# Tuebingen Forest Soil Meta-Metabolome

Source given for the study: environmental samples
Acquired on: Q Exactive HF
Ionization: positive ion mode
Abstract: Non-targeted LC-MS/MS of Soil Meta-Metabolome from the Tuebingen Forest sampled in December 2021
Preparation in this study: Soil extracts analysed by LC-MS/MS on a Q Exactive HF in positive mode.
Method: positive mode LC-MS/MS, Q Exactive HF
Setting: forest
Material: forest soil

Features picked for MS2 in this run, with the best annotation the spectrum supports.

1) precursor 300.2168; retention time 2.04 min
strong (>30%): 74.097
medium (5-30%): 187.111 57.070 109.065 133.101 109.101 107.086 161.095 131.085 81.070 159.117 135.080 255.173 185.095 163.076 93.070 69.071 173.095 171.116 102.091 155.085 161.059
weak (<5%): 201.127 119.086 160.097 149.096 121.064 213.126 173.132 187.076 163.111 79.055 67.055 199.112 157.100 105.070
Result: The ion is C16H30NO4+.
Assigned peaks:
201.127: C14H17O+ loss of C2H13NO3
173.132: C13H17+
171.116: C13H15+
163.111: C11H15O+
163.076: C10H11O2+
161.059: C10H9O2+
160.097: C7H14NO3+
149.096: C10H13O+
135.080: C9H11O+
121.064: C8H9O+
119.086: C9H11+
109.101: C8H13+
109.065: C7H9O+
107.086: C8H11+
105.070: C8H9+
93.070: C7H9+
81.070: C6H9+
79.055: C6H7+
69.071: C5H9+
67.055: C5H7+
57.070: C4H9+

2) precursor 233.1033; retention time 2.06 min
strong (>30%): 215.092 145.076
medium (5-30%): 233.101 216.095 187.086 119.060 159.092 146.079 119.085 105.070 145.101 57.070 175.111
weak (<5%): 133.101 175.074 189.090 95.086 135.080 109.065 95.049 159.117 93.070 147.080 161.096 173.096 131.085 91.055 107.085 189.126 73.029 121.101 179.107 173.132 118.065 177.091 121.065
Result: Likely formula C11H12N4O2 ([M+H]+, ion C11H13N4O2+).
Assigned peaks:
233.101: C11H13N4O2+ (precursor)
215.092: C11H11N4O+ loss of H2O
159.092: C10H11N2+ loss of CH2N2O2
145.076: C9H9N2+ loss of C2H4N2O2
135.080: C9H11O+ loss of C2H2N4O
119.085: C9H11+
119.060: C7H7N2+
109.065: C7H9O+
105.070: C8H9+
95.086: C7H11+
95.049: C6H7O+
93.070: C7H9+
57.070: C4H9+
Candidates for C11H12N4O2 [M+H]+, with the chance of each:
3-[1-(4-aminophenyl)triazol-4-yl]propanoic acid, Nc1ccc(-n2cc(CCC(=O)O)nn2)cc1, p=18%
other, p=82%

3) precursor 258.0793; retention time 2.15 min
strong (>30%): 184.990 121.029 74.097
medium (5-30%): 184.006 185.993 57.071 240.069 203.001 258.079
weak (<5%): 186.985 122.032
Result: Likely formula C11H15NO4S ([M+H]+, ion C11H16NO4S+). Class: Benzene and substituted derivatives.
Assigned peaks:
258.079: C11H16NO4S+ (precursor)
240.069: C11H14NO3S+ loss of H2O
184.990: C7H5O4S+ loss of C4H11N
184.006: C7H6NO3S+ loss of C4H10O
121.029: C7H5O2+
74.097: C4H12N+
57.071: C4H9+
Candidates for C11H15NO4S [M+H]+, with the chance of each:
2-(butylcarbamoyl)benzenesulfonic acid, CCCCNC(=O)c1ccccc1S(=O)(=O)O, p=10%
other, p=90%

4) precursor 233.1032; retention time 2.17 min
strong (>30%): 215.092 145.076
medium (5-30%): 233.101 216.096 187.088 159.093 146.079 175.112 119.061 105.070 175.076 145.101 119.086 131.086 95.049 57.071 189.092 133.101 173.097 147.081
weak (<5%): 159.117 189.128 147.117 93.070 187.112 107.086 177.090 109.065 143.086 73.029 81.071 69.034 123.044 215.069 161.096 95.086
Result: Likely formula C11H12N4O2 ([M+H]+, ion C11H13N4O2+).
Assigned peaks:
233.101: C11H13N4O2+ (precursor)
215.092: C11H11N4O+ loss of H2O
145.076: C9H9N2+ loss of C2H4N2O2
123.044: C7H7O2+
119.086: C9H11+
119.061: C7H7N2+
109.065: C7H9O+
107.086: C8H11+
105.070: C8H9+
95.049: C6H7O+
93.070: C7H9+
81.071: C6H9+
73.029: C3H5O2+
69.034: C4H5O+
57.071: C4H9+
Candidates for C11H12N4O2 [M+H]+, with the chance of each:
3-[1-(4-aminophenyl)triazol-4-yl]propanoic acid, Nc1ccc(-n2cc(CCC(=O)O)nn2)cc1, p=18%
other, p=82%

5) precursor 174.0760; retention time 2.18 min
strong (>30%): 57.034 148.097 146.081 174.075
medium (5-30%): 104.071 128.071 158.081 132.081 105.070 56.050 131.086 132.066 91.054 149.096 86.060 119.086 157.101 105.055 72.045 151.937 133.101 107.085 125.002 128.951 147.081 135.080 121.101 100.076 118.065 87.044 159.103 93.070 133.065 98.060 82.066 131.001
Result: The ion is C7H12NO4+.
Assigned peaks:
174.075: C7H12NO4+ (precursor)
146.081: C6H12NO3+ loss of CO
132.066: C5H10NO3+ loss of C2H2O
128.071: C6H10NO2+ loss of CH2O2
105.055: C4H9O3+ loss of C3H3NO
104.071: C4H10NO2+ loss of C3H2O2
100.076: C5H10NO+ loss of C2H2O3
98.060: C5H8NO+ loss of C2H4O3
87.044: C4H7O2+ loss of C3H5NO2
86.060: C4H8NO+ loss of C3H4O3
82.066: C5H8N+ loss of C2H4O4
72.045: C3H6NO+
57.034: C3H5O+
56.050: C3H6N+

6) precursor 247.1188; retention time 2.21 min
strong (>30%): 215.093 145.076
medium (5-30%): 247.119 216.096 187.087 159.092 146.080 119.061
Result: The ion is C12H15N4O2+.
Assigned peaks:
247.119: C12H15N4O2+ (precursor)
215.093: C11H11N4O+ loss of CH4O
187.087: C11H11N2O+ loss of CH4N2O
159.092: C10H11N2+ loss of C2H4N2O2
145.076: C9H9N2+
119.061: C7H7N2+

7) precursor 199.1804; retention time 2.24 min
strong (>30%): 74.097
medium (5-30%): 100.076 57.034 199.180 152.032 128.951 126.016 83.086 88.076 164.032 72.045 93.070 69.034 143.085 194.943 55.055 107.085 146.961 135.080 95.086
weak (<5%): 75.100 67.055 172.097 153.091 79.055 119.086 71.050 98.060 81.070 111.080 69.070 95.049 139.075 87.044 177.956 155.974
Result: Likely formula C11H22N2O ([M+H]+, ion C11H23N2O+). Class: Organic carbonic acids and derivatives.
Assigned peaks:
199.180: C11H23N2O+ (precursor)
111.080: C7H11O+ loss of C4H12N2
107.085: C8H11+ loss of C3H12N2O
100.076: C5H10NO+ loss of C6H13N
98.060: C5H8NO+
95.086: C7H11+
95.049: C6H7O+
93.070: C7H9+
88.076: C4H10NO+
83.086: C6H11+
81.070: C6H9+
79.055: C6H7+
74.097: C4H12N+
72.045: C3H6NO+
71.050: C4H7O+
69.070: C5H9+
69.034: C4H5O+
67.055: C5H7+
57.034: C3H5O+
55.055: C4H7+
Candidates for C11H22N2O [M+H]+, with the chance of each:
3-cyclohexyl-1,1-diethylurea, CCN(CC)C(=O)NC1CCCCC1, p=19%
other, p=81%

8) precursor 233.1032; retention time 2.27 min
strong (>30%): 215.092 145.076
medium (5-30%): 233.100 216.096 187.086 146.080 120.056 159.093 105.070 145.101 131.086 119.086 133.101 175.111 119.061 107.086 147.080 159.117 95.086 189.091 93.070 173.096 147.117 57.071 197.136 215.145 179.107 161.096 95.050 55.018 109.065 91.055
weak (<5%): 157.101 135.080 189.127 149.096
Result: Likely formula C11H12N4O2 ([M+H]+, ion C11H13N4O2+).
Assigned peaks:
215.092: C11H11N4O+ loss of H2O
159.093: C10H11N2+ loss of CH2N2O2
145.076: C9H9N2+ loss of C2H4N2O2
135.080: C9H11O+ loss of C2H2N4O
120.056: C6H6N3+
119.086: C9H11+
119.061: C7H7N2+
109.065: C7H9O+
107.086: C8H11+
105.070: C8H9+
95.086: C7H11+
95.050: C6H7O+
93.070: C7H9+
91.055: C7H7+
57.071: C4H9+
55.018: C3H3O+
Candidates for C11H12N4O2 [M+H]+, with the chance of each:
3-[1-(4-aminophenyl)triazol-4-yl]propanoic acid, Nc1ccc(-n2cc(CCC(=O)O)nn2)cc1, p=18%
other, p=82%

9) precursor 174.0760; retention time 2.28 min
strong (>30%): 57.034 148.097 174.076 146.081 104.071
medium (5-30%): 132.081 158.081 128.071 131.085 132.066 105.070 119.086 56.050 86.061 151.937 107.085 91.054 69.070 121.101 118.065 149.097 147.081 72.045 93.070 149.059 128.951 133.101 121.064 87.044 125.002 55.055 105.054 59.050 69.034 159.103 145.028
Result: The ion is C7H12NO4+.
Assigned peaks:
174.076: C7H12NO4+ (precursor)
146.081: C6H12NO3+ loss of CO
132.066: C5H10NO3+ loss of C2H2O
128.071: C6H10NO2+ loss of CH2O2
105.054: C4H9O3+ loss of C3H3NO
104.071: C4H10NO2+ loss of C3H2O2
87.044: C4H7O2+ loss of C3H5NO2
86.061: C4H8NO+ loss of C3H4O3
72.045: C3H6NO+
69.070: C5H9+
69.034: C4H5O+
59.050: C3H7O+
57.034: C3H5O+
56.050: C3H6N+
55.055: C4H7+

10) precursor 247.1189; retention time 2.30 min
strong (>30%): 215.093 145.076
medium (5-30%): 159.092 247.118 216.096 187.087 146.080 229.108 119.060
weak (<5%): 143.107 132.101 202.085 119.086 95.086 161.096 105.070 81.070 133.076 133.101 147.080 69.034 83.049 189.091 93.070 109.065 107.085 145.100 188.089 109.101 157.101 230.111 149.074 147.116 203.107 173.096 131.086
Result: The ion is C12H15N4O2+.
Assigned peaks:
247.118: C12H15N4O2+ (precursor)
229.108: C12H13N4O+ loss of H2O
215.093: C11H11N4O+ loss of CH4O
187.087: C11H11N2O+ loss of CH4N2O
159.092: C10H11N2+ loss of C2H4N2O2
145.076: C9H9N2+
119.086: C9H11+
119.060: C7H7N2+

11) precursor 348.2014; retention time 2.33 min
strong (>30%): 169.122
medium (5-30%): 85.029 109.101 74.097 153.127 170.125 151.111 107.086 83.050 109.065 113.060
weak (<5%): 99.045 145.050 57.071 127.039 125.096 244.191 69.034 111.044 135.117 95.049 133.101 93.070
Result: Likely formula C16H26O7 ([M+NH4]+, ion C16H30NO7+).
Assigned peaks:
169.122: C10H17O2+
153.127: C10H17O+
151.111: C10H15O+
145.050: C6H9O4+
113.060: C6H9O2+
109.101: C8H13+
109.065: C7H9O+
107.086: C8H11+
99.045: C5H7O2+
85.029: C4H5O2+
83.050: C5H7O+
57.071: C4H9+

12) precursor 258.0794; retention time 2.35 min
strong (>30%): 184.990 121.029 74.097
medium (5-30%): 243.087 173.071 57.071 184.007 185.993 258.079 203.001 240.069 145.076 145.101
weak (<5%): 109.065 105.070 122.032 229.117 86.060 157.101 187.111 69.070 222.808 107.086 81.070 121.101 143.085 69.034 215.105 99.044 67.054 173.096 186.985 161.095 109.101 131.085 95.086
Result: Likely formula C11H15NO4S ([M+H]+, ion C11H16NO4S+). Class: Benzene and substituted derivatives.
Assigned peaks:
258.079: C11H16NO4S+ (precursor)
240.069: C11H14NO3S+ loss of H2O
184.990: C7H5O4S+ loss of C4H11N
184.007: C7H6NO3S+ loss of C4H10O
121.029: C7H5O2+
109.065: C7H9O+
107.086: C8H11+
105.070: C8H9+
86.060: C4H8NO+
81.070: C6H9+
74.097: C4H12N+
69.070: C5H9+
69.034: C4H5O+
57.071: C4H9+

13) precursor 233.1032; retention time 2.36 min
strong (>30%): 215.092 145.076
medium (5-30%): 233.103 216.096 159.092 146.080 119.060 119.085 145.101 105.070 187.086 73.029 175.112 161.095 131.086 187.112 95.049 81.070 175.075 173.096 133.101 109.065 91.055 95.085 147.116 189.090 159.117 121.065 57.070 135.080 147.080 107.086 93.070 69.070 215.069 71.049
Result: Likely formula C11H12N4O2 ([M+H]+, ion C11H13N4O2+).
Assigned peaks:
233.103: C11H13N4O2+ (precursor)
215.092: C11H11N4O+ loss of H2O
159.092: C10H11N2+ loss of CH2N2O2
145.076: C9H9N2+ loss of C2H4N2O2
135.080: C9H11O+ loss of C2H2N4O
121.065: C8H9O+
119.085: C9H11+
119.060: C7H7N2+
109.065: C7H9O+
107.086: C8H11+
105.070: C8H9+
95.085: C7H11+
95.049: C6H7O+
93.070: C7H9+
91.055: C7H7+
81.070: C6H9+
73.029: C3H5O2+
71.049: C4H7O+
69.070: C5H9+
57.070: C4H9+
Candidates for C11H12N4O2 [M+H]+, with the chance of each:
3-[1-(4-aminophenyl)triazol-4-yl]propanoic acid, Nc1ccc(-n2cc(CCC(=O)O)nn2)cc1, p=18%
other, p=82%

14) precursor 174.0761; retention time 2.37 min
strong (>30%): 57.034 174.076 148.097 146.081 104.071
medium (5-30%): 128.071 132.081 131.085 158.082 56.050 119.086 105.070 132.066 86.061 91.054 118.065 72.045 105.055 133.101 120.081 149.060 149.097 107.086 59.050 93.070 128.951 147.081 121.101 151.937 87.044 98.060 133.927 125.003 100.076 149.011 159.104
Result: The ion is C7H12NO4+.
Assigned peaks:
174.076: C7H12NO4+ (precursor)
146.081: C6H12NO3+ loss of CO
132.066: C5H10NO3+ loss of C2H2O
128.071: C6H10NO2+ loss of CH2O2
105.055: C4H9O3+ loss of C3H3NO
104.071: C4H10NO2+ loss of C3H2O2
100.076: C5H10NO+ loss of C2H2O3
98.060: C5H8NO+ loss of C2H4O3
87.044: C4H7O2+ loss of C3H5NO2
86.061: C4H8NO+ loss of C3H4O3
72.045: C3H6NO+
59.050: C3H7O+
57.034: C3H5O+
56.050: C3H6N+

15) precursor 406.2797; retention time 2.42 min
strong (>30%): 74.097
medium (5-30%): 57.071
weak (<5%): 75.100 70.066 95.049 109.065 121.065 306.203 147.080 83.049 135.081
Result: No annotation.

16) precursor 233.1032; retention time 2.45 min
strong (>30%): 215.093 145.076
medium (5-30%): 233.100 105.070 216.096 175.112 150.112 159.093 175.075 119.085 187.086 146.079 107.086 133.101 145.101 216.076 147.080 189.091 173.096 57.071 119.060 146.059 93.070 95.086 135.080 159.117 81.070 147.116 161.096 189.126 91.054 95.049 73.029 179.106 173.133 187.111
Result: Likely formula C11H12N4O2 ([M+H]+, ion C11H13N4O2+).
Assigned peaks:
216.076: C11H10N3O2+ loss of NH3
215.093: C11H11N4O+ loss of H2O
146.059: C9H8NO+ loss of C2H5N3O
145.076: C9H9N2+ loss of C2H4N2O2
135.080: C9H11O+ loss of C2H2N4O
119.085: C9H11+
119.060: C7H7N2+
107.086: C8H11+
105.070: C8H9+
95.086: C7H11+
95.049: C6H7O+
93.070: C7H9+
91.054: C7H7+
81.070: C6H9+
73.029: C3H5O2+
57.071: C4H9+
Candidates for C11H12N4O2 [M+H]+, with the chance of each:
3-[1-(4-aminophenyl)triazol-4-yl]propanoic acid, Nc1ccc(-n2cc(CCC(=O)O)nn2)cc1, p=18%
other, p=82%

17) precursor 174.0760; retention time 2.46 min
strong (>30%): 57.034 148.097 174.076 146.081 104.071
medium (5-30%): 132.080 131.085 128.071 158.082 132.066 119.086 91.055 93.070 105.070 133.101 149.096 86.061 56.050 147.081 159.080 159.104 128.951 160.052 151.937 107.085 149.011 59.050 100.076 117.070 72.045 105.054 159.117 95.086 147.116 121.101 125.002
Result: The ion is C7H12NO4+.
Assigned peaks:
174.076: C7H12NO4+ (precursor)
146.081: C6H12NO3+ loss of CO
132.066: C5H10NO3+ loss of C2H2O
128.071: C6H10NO2+ loss of CH2O2
105.054: C4H9O3+ loss of C3H3NO
104.071: C4H10NO2+ loss of C3H2O2
100.076: C5H10NO+ loss of C2H2O3
86.061: C4H8NO+ loss of C3H4O3
72.045: C3H6NO+
59.050: C3H7O+
57.034: C3H5O+
56.050: C3H6N+

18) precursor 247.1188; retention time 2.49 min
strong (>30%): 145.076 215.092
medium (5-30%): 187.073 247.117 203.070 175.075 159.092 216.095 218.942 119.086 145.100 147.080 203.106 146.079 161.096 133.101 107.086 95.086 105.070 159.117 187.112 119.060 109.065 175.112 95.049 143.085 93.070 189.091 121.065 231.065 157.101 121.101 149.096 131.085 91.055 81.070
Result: Likely formula C12H14N4O2 ([M+H]+, ion C12H15N4O2+).
Assigned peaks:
247.117: C12H15N4O2+ (precursor)
215.092: C11H11N4O+ loss of CH4O
203.070: C10H9N3O2+•
159.092: C10H11N2+ loss of C2H4N2O2
149.096: C10H13O+ loss of C2H2N4O
145.076: C9H9N2+
121.065: C8H9O+
119.086: C9H11+
119.060: C7H7N2+
109.065: C7H9O+
107.086: C8H11+
105.070: C8H9+
95.086: C7H11+
95.049: C6H7O+
93.070: C7H9+
91.055: C7H7+
81.070: C6H9+
